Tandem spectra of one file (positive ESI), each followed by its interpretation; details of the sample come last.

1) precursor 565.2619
HIGH	389.229 [C21H34NaO5+] 565.260 [C27H42NaO11+ (precursor)]
MID	390.232
LOW	199.019 217.030
Best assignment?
Likely formula C27H42O11 ([M+Na]+, ion C27H42NaO11+).
Chance of each structure for C27H42O11 [M+Na]+: Cortolone-3-glucuronide, CC12CC(OC3OC(C(=O)O)C(O)C(O)C3O)CCC1CCC1C2C(=O)CC2(C)C1CCC2(O)C(O)CO: 0.45 | CC12CCC(O)CC1CCC1C2C(O)CC2(C)C1CCC2(O)C(=O)COC1OC(C(=O)O)C(O)C(O)C1O: 0.15 | CC12CCC(OC3OC(C(=O)O)C(O)C(O)C3O)CC1CCC1C2C(O)CC2(C)C1CCC2(O)C(=O)CO: 0.12 | CC(=O)C1CCC2C3CCC4CC(O)(OC5OC(C(=O)O)C(O)C(O)C5O)C(O)(O)CC4(C)C3CCC12C: 0.03 | none of these: 0.25

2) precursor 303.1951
HIGH	191.106 [C12H15O2+]
MID	43.018 [C2H3O+] 81.070 [C6H9+] 83.086 [C6H11+] 95.086 [C7H11+] 99.079 137.095 [C9H13O+] 145.066 149.056 150.100 163.075 [C10H11O2+] 205.121 [C13H17O2+ (C6H10O lost)] 215.101 217.118 243.137 [C16H19O2+ (C3H8O lost)] 261.145 285.182
LOW	72.080 99.043 [C5H7O2+] 109.100 121.066 165.095 168.866 169.015 175.037 175.073 177.033 180.864 191.152 197.096 203.099 212.116 229.134 231.133 267.169 271.844
What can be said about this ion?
Composition C19H27O3+; not identified further.

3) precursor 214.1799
HIGH	95.086 [C7H11+]
MID	55.055 [C4H7+] 67.053 [C5H7+] 77.038 [C6H5+] 81.069 [C6H9+] 83.086 [C6H11+] 109.101 [C8H13+] 123.117 [C9H15+ (C3H9NO2 lost)] 140.913 183.001
LOW	42.034 [C2H4N+] 43.055 67.935 71.048 73.065 [C4H9O+] 77.018 81.050 84.005 84.957 97.089 121.099 150.960 165.861 173.154 [C10H21O2+ (C2H3N lost)] 178.064 183.859
Which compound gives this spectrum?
Composition C12H24NO2+; not identified further.

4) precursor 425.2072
HIGH	351.169 [C21H23N2O3+ (C3H6O2 lost)]
MID	190.086 [C11H12NO2+] 425.205 [C24H29N2O5+ (precursor)]
LOW	352.173
Annotation?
benazepril, C24H28N2O5, [M+H]+, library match (level 2). SMILES CCOC(=O)C(CCc1ccccc1)NC1CCc2ccccc2N(CC(=O)O)C1=O.

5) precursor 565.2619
HIGH	389.228 [C21H34NaO5+] 565.260 [C27H42NaO11+ (precursor)]
LOW	199.020 [C6H8NaO6+] 390.230
Identity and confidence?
Likely formula C27H42O11 ([M+Na]+, ion C27H42NaO11+). Class: Steroids and steroid derivatives.
Chance of each structure for C27H42O11 [M+Na]+: Cortolone-3-glucuronide, CC12CC(OC3OC(C(=O)O)C(O)C(O)C3O)CCC1CCC1C2C(=O)CC2(C)C1CCC2(O)C(O)CO: 0.21 | CC12CCC(O)CC1CCC1C2C(O)CC2(C)C1CCC2(O)C(=O)COC1OC(C(=O)O)C(O)C(O)C1O: 0.11 | CC12CCC(OC3OC(C(=O)O)C(O)C(O)C3O)CC1CCC1C2C(O)CC2(C)C1CCC2(O)C(=O)CO: 0.08 | CC12CC(=O)C(OC3OC(C(=O)O)C(O)C(O)C3O)CC1CCC1C2C(O)CC2(C)C1CCC2(O)CCO: 0.05 | none of these: 0.55

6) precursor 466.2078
HIGH	207.091 [C14H11N2+] 235.097
MID	306.171 [C18H20N5+]
LOW	153.068 180.079 [C13H10N+] 190.063 236.099 307.173 321.123 [C19H17N2O3+]
Which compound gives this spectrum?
Likely formula C24H27N5O5 ([M+H]+, ion C24H28N5O5+). Class: Carboxylic acids and derivatives.
Chance of each structure for C24H27N5O5 [M+H]+: CC(C)C(C(=O)O)N(Cc1ccc(-c2ccccc2-c2nn[nH]n2)cc1)C(=O)CCCC(=O)O (in silico): 0.22 | none of these: 0.78

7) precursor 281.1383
HIGH	115.039 [C5H7O3+] 179.070 [C10H11O3+] 203.105 221.117 [C13H17O3+ (C2H4O2 lost)]
MID	55.018 [C3H3O+] 87.045 [C4H7O2+] 149.097 153.055 [C8H9O3+] 165.053 165.090 [C10H13O2+] 175.111 [C12H15O+] 179.105 [C11H15O2+] 189.091 [C12H13O2+ (C3H8O3 lost)] 204.113 207.100 231.101 [C14H15O3+ (CH6O2 lost)]
LOW	93.070 [C7H9+] 97.098 107.086 [C8H11+] 125.060 [C7H9O2+] 131.085 [C10H11+] 133.066 145.063 147.045 149.057 157.102 161.092 163.071 163.109 165.847 167.067 175.073 181.084 185.088 193.051 225.071
What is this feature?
Composition C15H21O5+; not identified further.

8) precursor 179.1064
HIGH	57.034 [C3H5O+]
MID	105.069 128.909
LOW	55.017 [C3H3O+] 56.964 67.053 71.048 [C4H7O+] 83.046 91.053 [C7H7+ (C4H8O2 lost)] 93.071 95.049 [C6H7O+ (C5H8O lost)] 105.000 108.958 109.064 [C7H9O+ (C4H6O lost)] 119.083 124.988 132.903 133.065 [C9H9O+ (C2H6O lost)] 134.990 135.117 [C10H15+ (CO2 lost)] 146.988 147.986 179.105 [C11H15O2+ (precursor)]
Annotation?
Likely formula C11H14O2 ([M+H]+, ion C11H15O2+).
Chance of each structure for C11H14O2 [M+H]+: 5-phenylvaleric acid, O=C(O)CCCCc1ccccc1: 0.38 | none of these: 0.62

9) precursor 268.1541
HIGH	173.095 [C12H13O+ (C2H9NO3 lost)] 177.090 [C11H13O2+ (C3H9NO2 lost)] 205.122 [C13H17O2+ (CH5NO2 lost)] 233.116 [C14H17O3+ (H2O + NH3 lost)]
MID	145.100 [C11H13+] 191.107 [C12H15O2+ (C2H7NO2 lost)]
LOW	105.070 [C8H9+] 114.947 117.071 149.094 190.120 206.120
Best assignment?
Likely formula C14H18O4 ([M+NH4]+, ion C14H22NO4+).
Chance of each structure for C14H18O4 [M+NH4]+: COC(=O)C(C)c1ccc(CC(C)C(=O)O)cc1 (in silico): 0.17 | none of these: 0.83

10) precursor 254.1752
HIGH	159.116 [C12H15+ (C2H9NO3 lost)]
MID	177.091 [C11H13O2+ (C3H11NO lost)] 219.138 [C14H19O2+ (H2O + NH3 lost)]
LOW	55.055 [C4H7+] 105.070 117.068 121.064 [C8H9O+] 172.118 173.942 180.073 191.104 199.075
Annotation?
Likely formula C14H20O3 ([M+NH4]+, ion C14H24NO3+).

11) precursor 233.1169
HIGH	145.100 [C11H13+ (C3H4O3 lost)] 173.095 [C12H13O+ (C2H4O2 lost)]
MID	117.069 [C9H9+] 121.065 [C8H9O+] 155.085 [C12H11+ (C2H6O3 lost)] 177.091 [C11H13O2+ (C3H4O lost)]
LOW	70.978 79.052 91.055 [C7H7+] 93.069 105.070 [C8H9+] 119.085 [C9H11+] 135.079 [C9H11O+ (C5H6O2 lost)] 144.075 149.059 168.867 205.120 215.105 [C14H15O2+ (H2O lost)] 215.122 233.115 [C14H17O3+ (precursor)]
Which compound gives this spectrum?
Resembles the [M+H-H2O]+ spectrum of Ibuprofen carboxy acid (CC(Cc1ccc(C(C)C(=O)O)cc1)C(=O)O, m/z 219.1016); the precursor differs by +CH2. Ion formula C14H17O3+. The link is tentative.

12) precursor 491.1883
HIGH	315.155 [C17H24NaO4+] 491.187 [C23H32NaO10+ (precursor)]
LOW	293.185 316.159
Which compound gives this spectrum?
Likely formula C23H32O10 ([M+Na]+, ion C23H32NaO10+). Another ion of the same compound would help confirm this.

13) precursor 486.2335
HIGH	177.090 [C11H13O2+] 275.164 [C17H23O3+]
MID	141.017 161.060 [C10H9O2+] 247.167 257.153 [C17H21O2+] 293.172
LOW	71.013 86.096 137.058 149.056 159.026 189.090 [C12H13O2+] 191.110 276.167 277.070 358.171 [C13H28NO10+] 359.178
Identity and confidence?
Likely formula C23H32O10 ([M+NH4]+, ion C23H36NO10+).

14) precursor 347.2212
HIGH	121.064 [C8H9O+] 329.210 [C21H29O3+ (H2O lost)] 347.221 [C21H31O4+ (precursor)]
MID	43.017 79.053 81.068 95.084 97.064 [C6H9O+] 101.060 [C5H9O2+] 119.083 121.102 123.080 [C8H11O+] 135.082 136.061 137.094 147.079 [C10H11O+] 153.088 159.117 [C12H15+] 161.131 163.112 [C11H15O+] 171.116 [C13H15+] 175.111 [C12H15O+] 175.148 187.145 209.133 211.146 227.141 241.156 253.156 267.172 269.189 [C19H25O+ (C2H6O3 lost)] 273.191 281.192 293.189 [C21H25O+ (3 H2O lost)] 311.200 [C21H27O2+ (2 H2O lost)] 312.201
Which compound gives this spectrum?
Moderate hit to Corticosterone, C12=CC(=O)CCC1(C)C1C(O)CC3(C)C(C(=O)CO)CCC3C1CC2; C21H30O4 as [M+H]+. The formula is firmer than the structure.

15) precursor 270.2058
HIGH	152.106 [C9H14NO+]
MID	100.112 [C6H14N+] 124.112 [C8H14N+] 252.051
LOW	55.054 [C4H7+] 83.086 [C6H11+] 98.096 107.085 [C8H11+] 125.095 [C8H13O+] 135.080 170.117 [C9H16NO2+] 224.200 [C14H26NO+ (CH2O2 lost)] 252.193 255.036
Best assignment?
Likely formula C15H27NO3 ([M+H]+, ion C15H28NO3+).

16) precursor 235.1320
HIGH	149.059 [C9H9O2+ (C5H10O lost)]
MID	43.018 [C2H3O+] 57.069 [C4H9+] 85.065 [C5H9O+] 121.027 [C7H5O2+] 133.064 [C9H9O+] 137.062 144.996 147.081 161.095 [C11H13O+ (C3H6O2 lost)] 177.090 [C11H13O2+ (C3H6O lost)]
LOW	43.054 [C3H7+] 55.018 [C3H3O+] 79.054 [C6H7+] 86.096 91.053 [C7H7+] 95.051 98.972 103.052 105.069 [C8H9+] 107.046 113.962 114.908 119.048 131.046 133.101 [C10H13+] 134.985 161.130 165.090 [C10H13O2+ (C4H6O lost)] 174.068 175.109 175.144 178.094 189.127 [C13H17O+ (CH2O2 lost)] 193.089 216.993
Best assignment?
Likely formula C14H18O3 ([M+H]+, ion C14H19O3+). Class: Organooxygen compounds.
Chance of each structure for C14H18O3 [M+H]+: 1-(4-ethoxyphenyl)hexane-1,5-dione, CCOc1ccc(C(=O)CCCC(C)=O)cc1: 0.47 | none of these: 0.53

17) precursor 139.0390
HIGH	65.039 [C5H5+ (C2H2O3 lost)]
MID	41.039 [C3H5+ (C4H2O3 lost)] 43.018 [C2H3O+ (C5H4O2 lost)] 55.055 93.033 [C6H5O+ (CH2O2 lost)] 121.027 [C7H5O2+ (H2O lost)]
LOW	53.038 [C4H5+ (C3H2O3 lost)] 67.054 83.049 [C5H7O+ (C2O2 lost)] 111.043 139.039 [C7H7O3+ (precursor)]
Annotation?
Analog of Maltol (Cc1occc(=O)c1O); mass difference +12.0000, +C. Likely C7H6O3, observed as [M+H]+. The link is tentative.

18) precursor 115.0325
HIGH	73.011 [C3H5S+ (CH2N2 lost)] 115.032 [C4H7N2S+ (precursor)]
MID	44.980 [CHS+ (C3H6N2 lost)] 88.021 [C3H6NS+ (HCN lost)]
LOW	44.050 [C2H6N+ (C2HNS lost)] 55.935 56.049 [C3H6N+ (CHNS lost)] 57.057 57.934 69.933 70.942 71.061 72.937 73.930 89.038
Best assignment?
Likely formula C4H6N2S ([M+H]+, ion C4H7N2S+).
Chance of each structure for C4H6N2S [M+H]+: 4-methyl-1,3-thiazol-2-amine, Cc1csc(N)n1: 0.25 | 5-methyl-1,3-thiazol-2-amine, Cc1cnc(N)s1: 0.14 | none of these: 0.61

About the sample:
Organism: Homo sapiens
Instrument: 6545 Q-TOF LC/MS
Study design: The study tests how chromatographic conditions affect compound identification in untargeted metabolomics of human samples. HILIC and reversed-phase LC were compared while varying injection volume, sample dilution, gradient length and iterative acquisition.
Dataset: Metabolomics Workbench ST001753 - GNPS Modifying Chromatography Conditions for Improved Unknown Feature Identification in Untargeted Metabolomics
Keywords: GNPS
MassIVE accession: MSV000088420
